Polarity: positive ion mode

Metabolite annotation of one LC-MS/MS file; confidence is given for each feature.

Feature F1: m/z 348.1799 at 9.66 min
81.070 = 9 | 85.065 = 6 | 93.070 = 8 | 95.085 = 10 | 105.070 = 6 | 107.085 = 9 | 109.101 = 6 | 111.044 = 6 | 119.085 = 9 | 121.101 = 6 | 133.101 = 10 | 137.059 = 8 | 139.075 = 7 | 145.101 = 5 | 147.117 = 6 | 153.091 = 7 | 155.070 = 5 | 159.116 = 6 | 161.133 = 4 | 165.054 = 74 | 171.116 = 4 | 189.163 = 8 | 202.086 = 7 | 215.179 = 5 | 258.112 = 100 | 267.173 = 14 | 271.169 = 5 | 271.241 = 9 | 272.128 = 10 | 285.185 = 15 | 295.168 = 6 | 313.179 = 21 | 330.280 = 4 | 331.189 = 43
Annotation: Composition C19H26NO5+; not identified further.
Assigned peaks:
  272.128 = C16H18NO3+
  271.169 = C18H23O2+
  258.112 = C15H16NO3+
  215.179 = C16H23+
  202.086 = C12H12NO2+
  189.163 = C14H21+
  171.116 = C13H15+
  165.054 = C9H9O3+
  161.133 = C12H17+
  159.116 = C12H15+
  155.070 = C8H11O3+
  153.091 = C9H13O2+
  147.117 = C11H15+
  145.101 = C11H13+
  139.075 = C8H11O2+
  137.059 = C8H9O2+
  133.101 = C10H13+
  121.101 = C9H13+
  119.085 = C9H11+
  111.044 = C6H7O2+
  109.101 = C8H13+
  107.085 = C8H11+
  105.070 = C8H9+
  95.085 = C7H11+
  93.070 = C7H9+
  85.065 = C5H9O+
  81.070 = C6H9+

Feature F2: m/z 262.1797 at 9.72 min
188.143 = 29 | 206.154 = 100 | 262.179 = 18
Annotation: Composition C16H24NO2+; not identified further.
Assigned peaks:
  262.179 = C16H24NO2+ (precursor)
  206.154 = C13H20NO+
  188.143 = C13H18N+

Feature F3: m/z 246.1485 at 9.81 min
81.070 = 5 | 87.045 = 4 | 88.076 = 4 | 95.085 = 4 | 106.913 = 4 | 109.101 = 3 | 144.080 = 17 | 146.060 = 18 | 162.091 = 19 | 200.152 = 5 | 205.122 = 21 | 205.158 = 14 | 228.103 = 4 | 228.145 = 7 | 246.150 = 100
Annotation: Composition C15H20NO2+; not identified further.
Assigned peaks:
  246.150 = C15H20NO2+ (precursor)
  205.122 = C13H17O2+
  162.091 = C10H12NO+
  146.060 = C9H8NO+
  144.080 = C10H10N+
  109.101 = C8H13+
  95.085 = C7H11+
  88.076 = C4H10NO+
  87.045 = C4H7O2+
  81.070 = C6H9+
